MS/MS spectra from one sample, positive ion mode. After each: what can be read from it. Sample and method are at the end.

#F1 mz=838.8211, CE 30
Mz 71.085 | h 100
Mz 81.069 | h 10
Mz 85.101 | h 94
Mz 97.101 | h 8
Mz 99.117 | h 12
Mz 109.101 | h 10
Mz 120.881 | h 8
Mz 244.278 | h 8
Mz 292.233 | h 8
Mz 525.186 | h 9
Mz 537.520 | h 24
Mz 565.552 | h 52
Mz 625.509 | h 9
Assigned ions: 565.552 C37H73O3+, 109.101 C8H13+, 99.117 C7H15+, 85.101 C6H13+, 81.069 C6H9+, 71.085 C5H11+. Ion formula probably C53H108NO5+. RT = 28.5 min

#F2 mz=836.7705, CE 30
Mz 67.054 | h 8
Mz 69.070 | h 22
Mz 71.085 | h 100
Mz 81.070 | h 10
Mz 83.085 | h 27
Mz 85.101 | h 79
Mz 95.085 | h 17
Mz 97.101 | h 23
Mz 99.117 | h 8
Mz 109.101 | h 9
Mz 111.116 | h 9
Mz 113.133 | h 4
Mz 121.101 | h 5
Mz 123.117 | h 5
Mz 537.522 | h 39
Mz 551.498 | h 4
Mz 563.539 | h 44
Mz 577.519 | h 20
Peaks explained: 563.539 C37H71O3+, 85.101 C6H13+, 71.085 C5H11+. Likely formula C52H98O6 ([M+NH4]+, ion C52H102NO6+). RT = 27.5 min

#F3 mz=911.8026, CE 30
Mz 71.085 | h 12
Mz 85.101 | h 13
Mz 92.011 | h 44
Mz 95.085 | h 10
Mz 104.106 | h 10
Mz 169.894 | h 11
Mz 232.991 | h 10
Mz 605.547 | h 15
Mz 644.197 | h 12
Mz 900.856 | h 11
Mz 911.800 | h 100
Ion formula probably C57H108NaO6+. RT = 27.8 min

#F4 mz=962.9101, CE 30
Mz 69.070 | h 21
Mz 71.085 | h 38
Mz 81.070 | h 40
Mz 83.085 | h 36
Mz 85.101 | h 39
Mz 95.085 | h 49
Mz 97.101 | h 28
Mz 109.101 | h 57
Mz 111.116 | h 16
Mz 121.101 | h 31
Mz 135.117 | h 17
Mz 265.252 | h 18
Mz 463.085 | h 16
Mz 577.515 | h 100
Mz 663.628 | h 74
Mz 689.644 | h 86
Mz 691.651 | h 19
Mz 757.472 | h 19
Peaks explained: 689.644 C45H85O4+, 663.628 C43H83O4+, 109.101 C8H13+, 95.085 C7H11+. [M+NH4]+ of TG 58:1, C61H116O6 (rule-based lipid annotation). RT = 29.6 min

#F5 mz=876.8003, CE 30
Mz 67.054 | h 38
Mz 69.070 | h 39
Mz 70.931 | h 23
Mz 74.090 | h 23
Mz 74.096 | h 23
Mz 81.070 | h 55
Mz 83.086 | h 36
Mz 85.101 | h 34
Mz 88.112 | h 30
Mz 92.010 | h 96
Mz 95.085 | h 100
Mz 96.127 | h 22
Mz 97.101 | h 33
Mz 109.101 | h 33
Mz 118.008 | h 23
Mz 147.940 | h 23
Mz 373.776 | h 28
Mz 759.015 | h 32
Fragments: 95.085 C7H11+, 81.070 C6H9+, 69.070 C5H9+, 67.054 C5H7+. Ion formula C55H106NO6+; adduct and structure open. RT = 28.2 min

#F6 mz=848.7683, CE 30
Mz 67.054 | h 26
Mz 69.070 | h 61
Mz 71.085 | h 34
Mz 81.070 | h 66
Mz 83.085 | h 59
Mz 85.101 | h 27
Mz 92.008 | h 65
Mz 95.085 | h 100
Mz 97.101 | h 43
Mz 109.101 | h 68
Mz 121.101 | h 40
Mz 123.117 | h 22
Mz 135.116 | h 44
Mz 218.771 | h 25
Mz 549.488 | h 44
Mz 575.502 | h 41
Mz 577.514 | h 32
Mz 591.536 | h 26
Peaks explained: 109.101 C8H13+, 95.085 C7H11+. Likely formula C53H98O6 ([M+NH4]+, ion C53H102NO6+). RT = 27.6 min

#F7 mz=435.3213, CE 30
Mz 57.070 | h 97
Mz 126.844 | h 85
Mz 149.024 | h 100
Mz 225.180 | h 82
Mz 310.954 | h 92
Unassigned. RT = 28.1 min

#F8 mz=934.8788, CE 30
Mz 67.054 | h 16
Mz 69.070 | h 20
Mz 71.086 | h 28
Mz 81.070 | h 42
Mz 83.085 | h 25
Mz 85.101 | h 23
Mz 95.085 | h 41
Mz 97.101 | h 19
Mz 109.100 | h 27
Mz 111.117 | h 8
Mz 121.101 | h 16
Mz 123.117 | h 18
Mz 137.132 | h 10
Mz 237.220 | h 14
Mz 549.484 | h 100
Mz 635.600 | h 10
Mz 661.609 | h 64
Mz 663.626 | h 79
Peaks explained: 663.626 C43H83O4+, 661.609 C43H81O4+, 81.070 C6H9+. Level 3: TG 56:1 | C59H112O6 | [M+NH4]+. RT = 28.8 min

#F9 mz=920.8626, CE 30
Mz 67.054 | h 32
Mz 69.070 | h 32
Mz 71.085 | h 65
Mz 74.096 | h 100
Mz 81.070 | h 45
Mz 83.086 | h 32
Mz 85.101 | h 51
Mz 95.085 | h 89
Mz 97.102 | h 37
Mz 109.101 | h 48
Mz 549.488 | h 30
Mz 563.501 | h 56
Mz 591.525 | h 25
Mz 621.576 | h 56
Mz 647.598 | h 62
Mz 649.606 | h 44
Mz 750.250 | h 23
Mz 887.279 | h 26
Main product ions: 95.085 C7H11+, 71.085 C5H11+. Ion formula C58H114NO6+; adduct and structure open. RT = 28.3 min

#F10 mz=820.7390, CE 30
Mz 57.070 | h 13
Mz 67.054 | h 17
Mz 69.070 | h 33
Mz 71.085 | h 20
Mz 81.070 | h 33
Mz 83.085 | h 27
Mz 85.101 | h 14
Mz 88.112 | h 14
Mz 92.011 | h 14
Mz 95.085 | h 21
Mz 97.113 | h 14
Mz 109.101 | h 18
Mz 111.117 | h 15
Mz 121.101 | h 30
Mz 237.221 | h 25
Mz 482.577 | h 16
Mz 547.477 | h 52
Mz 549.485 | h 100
Peaks explained: 549.485 C35H65O4+, 81.070 C6H9+, 69.070 C5H9+. Likely formula C51H94O6 ([M+NH4]+, ion C51H98NO6+). RT = 28.1 min

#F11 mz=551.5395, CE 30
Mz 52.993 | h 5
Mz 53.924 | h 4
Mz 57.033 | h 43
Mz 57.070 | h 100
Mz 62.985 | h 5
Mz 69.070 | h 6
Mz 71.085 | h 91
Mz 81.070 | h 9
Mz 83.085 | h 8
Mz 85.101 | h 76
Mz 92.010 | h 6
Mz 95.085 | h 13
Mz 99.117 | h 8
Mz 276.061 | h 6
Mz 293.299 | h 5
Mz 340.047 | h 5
Fragments: 71.085 C5H11+, 57.070 C4H9+. Formula C36H70O3 ([M+H]+), rings plus double bonds: 2. No structure assigned. RT = 28.1 min

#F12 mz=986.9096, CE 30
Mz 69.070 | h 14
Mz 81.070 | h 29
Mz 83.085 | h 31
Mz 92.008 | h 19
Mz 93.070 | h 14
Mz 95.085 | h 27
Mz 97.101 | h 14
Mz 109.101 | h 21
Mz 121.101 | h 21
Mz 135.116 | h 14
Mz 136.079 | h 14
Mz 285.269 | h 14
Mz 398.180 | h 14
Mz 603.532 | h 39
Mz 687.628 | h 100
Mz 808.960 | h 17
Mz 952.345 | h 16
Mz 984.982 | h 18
Peaks explained: 687.628 C45H83O4+, 603.532 C39H71O4+, 109.101 C8H13+, 95.085 C7H11+, 83.085 C6H11+, 81.070 C6H9+. [M+NH4]+ of TG 60:3, C63H116O6 (rule-based lipid annotation). RT = 28.3 min

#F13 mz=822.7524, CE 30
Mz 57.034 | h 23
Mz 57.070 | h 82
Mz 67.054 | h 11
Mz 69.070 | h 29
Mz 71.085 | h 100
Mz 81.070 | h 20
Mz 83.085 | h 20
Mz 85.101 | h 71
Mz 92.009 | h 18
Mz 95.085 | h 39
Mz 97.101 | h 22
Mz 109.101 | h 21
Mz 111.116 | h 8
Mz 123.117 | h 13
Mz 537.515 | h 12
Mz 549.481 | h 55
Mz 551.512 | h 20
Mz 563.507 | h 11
Ion formula probably C51H100NO6+. RT = 27.2 min

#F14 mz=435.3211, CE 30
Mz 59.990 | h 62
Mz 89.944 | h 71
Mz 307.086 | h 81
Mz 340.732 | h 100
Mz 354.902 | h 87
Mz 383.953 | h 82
No annotation. RT = 29.5 min

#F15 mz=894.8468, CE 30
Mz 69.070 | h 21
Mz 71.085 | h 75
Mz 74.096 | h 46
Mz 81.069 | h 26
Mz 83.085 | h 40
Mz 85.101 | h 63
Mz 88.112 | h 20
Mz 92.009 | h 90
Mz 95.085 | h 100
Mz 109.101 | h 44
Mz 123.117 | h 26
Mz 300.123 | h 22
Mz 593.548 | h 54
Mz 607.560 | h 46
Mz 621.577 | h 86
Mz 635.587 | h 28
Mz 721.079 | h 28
Main product ions: 593.548 C38H73O4+, 95.085 C7H11+, 85.101 C6H13+, 71.085 C5H11+. Ion formula C56H112NO6+; adduct and structure open. RT = 28.4 min

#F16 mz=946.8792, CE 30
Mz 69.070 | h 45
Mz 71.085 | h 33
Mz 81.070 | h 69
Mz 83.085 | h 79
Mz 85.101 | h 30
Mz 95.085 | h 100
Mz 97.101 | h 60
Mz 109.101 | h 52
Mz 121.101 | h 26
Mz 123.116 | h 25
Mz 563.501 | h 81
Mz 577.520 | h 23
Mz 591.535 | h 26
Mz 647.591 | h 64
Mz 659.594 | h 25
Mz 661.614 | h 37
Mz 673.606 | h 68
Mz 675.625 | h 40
Fragments: 563.501 C36H67O4+, 109.101 C8H13+, 97.101 C7H13+, 95.085 C7H11+, 83.085 C6H11+, 81.070 C6H9+. Ion formula C60H116NO6+; adduct and structure open. RT = 28.1 min

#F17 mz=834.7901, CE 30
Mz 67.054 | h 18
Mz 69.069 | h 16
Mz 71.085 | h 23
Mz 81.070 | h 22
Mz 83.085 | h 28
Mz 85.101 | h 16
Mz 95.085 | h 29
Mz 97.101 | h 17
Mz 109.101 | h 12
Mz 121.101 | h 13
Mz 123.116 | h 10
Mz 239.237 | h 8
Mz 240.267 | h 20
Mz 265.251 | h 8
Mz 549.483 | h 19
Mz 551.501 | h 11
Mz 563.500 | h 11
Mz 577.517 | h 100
Main product ions: 577.517 C37H69O4+, 95.085 C7H11+, 83.085 C6H11+, 71.085 C5H11+. Ion formula C53H104NO5+; adduct and structure open. RT = 27.2 min

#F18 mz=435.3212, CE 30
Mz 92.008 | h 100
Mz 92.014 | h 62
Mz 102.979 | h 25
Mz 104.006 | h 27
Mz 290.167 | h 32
Unknown. RT = 29.1 min

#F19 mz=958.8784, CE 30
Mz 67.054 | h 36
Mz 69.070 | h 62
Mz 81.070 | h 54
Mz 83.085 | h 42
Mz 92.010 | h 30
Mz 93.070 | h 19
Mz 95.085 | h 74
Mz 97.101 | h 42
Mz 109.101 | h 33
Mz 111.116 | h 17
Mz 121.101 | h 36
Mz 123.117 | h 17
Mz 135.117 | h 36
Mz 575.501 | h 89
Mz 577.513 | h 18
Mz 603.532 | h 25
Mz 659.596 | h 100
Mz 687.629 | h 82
Level 3: TG 58:3 | C61H112O6 | [M+NH4]+. Sum composition; the individual chains are not resolved. RT = 27.6 min

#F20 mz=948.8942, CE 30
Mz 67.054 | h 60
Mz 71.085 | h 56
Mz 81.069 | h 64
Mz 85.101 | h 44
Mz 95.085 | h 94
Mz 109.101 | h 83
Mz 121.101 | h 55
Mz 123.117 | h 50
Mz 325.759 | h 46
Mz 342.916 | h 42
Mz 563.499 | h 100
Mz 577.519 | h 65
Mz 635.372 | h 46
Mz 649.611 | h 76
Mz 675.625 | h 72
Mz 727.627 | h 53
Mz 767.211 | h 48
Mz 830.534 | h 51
Peaks explained: 109.101 C8H13+, 95.085 C7H11+. [M+NH4]+ of TG 57:1, C60H114O6 (rule-based lipid annotation). RT = 29.1 min

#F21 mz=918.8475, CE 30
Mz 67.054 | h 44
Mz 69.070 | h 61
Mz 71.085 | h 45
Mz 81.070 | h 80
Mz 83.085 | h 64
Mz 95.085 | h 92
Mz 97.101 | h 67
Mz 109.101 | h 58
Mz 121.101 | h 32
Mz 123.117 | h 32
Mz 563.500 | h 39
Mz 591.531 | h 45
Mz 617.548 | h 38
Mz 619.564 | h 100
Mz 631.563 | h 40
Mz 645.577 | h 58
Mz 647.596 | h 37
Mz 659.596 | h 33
Fragments: 619.564 C40H75O4+, 95.085 C7H11+. Ion formula C58H112NO6+; adduct and structure open. Class: Glycerolipids. RT = 27.3 min

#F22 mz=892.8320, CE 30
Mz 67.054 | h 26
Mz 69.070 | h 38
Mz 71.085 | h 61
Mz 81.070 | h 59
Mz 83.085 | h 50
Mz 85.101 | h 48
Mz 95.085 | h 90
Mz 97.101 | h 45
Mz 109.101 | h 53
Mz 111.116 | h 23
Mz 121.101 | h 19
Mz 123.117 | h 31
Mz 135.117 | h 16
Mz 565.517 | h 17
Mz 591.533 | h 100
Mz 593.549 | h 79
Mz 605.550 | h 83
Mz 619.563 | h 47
Main product ions: 605.550 C39H73O4+, 593.549 C38H73O4+, 591.533 C38H71O4+, 95.085 C7H11+, 81.070 C6H9+, 71.085 C5H11+. Lipid: TG 53:1 (C56H106O6, [M+NH4]+). Sum composition; the individual chains are not resolved. RT = 27.4 min

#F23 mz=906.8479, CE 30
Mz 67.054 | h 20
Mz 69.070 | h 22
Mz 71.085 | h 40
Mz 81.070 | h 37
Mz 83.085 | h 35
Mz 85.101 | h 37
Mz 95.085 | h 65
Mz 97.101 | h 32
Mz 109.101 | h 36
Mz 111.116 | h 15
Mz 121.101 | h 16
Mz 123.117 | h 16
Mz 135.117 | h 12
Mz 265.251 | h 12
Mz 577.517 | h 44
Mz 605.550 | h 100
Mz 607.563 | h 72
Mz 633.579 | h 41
Fragment formulas: 633.579 C41H77O4+, 607.563 C39H75O4+, 605.550 C39H73O4+, 577.517 C37H69O4+, 95.085 C7H11+, 71.085 C5H11+. Level 3: TG 54:1 | C57H108O6 | [M+NH4]+. RT = 27.9 min

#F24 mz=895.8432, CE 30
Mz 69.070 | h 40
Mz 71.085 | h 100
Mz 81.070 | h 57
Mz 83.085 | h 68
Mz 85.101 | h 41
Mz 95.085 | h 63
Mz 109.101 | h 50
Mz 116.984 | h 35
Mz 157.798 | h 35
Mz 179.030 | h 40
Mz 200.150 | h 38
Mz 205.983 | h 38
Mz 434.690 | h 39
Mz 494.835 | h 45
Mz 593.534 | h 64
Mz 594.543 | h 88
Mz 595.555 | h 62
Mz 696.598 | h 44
Ion formula C55H111N2O6+; adduct and structure open. This ion alone may not settle the call. RT = 27.4 min

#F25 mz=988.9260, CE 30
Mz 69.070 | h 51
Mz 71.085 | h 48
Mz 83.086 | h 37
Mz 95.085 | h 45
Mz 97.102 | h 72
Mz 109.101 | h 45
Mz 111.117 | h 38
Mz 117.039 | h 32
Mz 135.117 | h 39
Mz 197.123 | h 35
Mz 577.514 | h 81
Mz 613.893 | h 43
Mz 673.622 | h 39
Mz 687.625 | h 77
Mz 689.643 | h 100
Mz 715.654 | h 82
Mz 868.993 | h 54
Fragment formulas: 689.643 C45H85O4+, 687.625 C45H83O4+. Lipid: TG 60:2 (C63H118O6, [M+NH4]+). RT = 29.2 min

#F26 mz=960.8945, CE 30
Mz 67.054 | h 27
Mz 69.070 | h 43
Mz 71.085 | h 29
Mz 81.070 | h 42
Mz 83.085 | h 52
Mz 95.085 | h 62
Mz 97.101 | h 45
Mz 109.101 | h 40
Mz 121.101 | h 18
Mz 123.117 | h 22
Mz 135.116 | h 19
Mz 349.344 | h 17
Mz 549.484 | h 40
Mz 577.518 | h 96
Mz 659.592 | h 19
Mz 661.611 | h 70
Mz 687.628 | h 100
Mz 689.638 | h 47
Peaks explained: 687.628 C45H83O4+, 661.611 C43H81O4+, 577.518 C37H69O4+, 95.085 C7H11+. Lipid: TG 58:2 (C61H114O6, [M+NH4]+). Only the total of carbons and double bonds is known. RT = 28.5 min

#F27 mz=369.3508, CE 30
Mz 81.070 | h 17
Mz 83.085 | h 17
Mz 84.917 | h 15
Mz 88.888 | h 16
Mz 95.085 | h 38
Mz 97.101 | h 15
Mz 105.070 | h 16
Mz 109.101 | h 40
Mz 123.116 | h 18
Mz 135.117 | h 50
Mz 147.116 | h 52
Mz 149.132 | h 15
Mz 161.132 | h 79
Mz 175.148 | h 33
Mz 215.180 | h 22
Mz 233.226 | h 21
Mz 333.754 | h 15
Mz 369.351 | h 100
Ion formula C27H45+; adduct and structure open. RT = 28.8 min

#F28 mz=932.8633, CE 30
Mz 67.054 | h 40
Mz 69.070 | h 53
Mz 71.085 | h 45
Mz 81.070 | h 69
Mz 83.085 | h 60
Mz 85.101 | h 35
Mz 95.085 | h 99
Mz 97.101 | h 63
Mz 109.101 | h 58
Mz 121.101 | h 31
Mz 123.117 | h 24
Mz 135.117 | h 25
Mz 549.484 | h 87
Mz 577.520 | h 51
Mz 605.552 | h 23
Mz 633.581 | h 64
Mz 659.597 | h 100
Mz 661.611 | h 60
Lipid: TG 56:2 (C59H110O6, [M+NH4]+). RT = 27.7 min

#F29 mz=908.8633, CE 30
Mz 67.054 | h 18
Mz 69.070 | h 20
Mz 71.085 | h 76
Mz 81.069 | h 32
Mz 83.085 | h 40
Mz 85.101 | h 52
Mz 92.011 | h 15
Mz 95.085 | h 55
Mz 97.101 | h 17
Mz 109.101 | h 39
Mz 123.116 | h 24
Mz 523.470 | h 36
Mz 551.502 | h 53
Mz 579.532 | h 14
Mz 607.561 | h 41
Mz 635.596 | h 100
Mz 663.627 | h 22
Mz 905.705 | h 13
Fragments: 635.596 C41H79O4+, 551.502 C35H67O4+, 95.085 C7H11+, 85.101 C6H13+, 83.085 C6H11+, 71.085 C5H11+. Level 3: TG 54:0 | C57H110O6 | [M+NH4]+. RT = 28.9 min

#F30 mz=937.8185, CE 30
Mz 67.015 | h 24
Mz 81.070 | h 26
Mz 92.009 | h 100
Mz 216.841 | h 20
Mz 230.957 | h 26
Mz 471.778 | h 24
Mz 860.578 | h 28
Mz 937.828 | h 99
Not annotated. RT = 27.7 min

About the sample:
Organism: Mus musculus
Mass spectrometer: Thermo Q Exactive Orbitrap
Sample metadata: time: 96 h; dose: 100 uM; treatment: even-chain fatty acid mix (FA 16:0, FA 16:1(9Z)); genotype: wild type; strain: 3T3-L1; material: differentiated adipocytes (cultured cells)
Title: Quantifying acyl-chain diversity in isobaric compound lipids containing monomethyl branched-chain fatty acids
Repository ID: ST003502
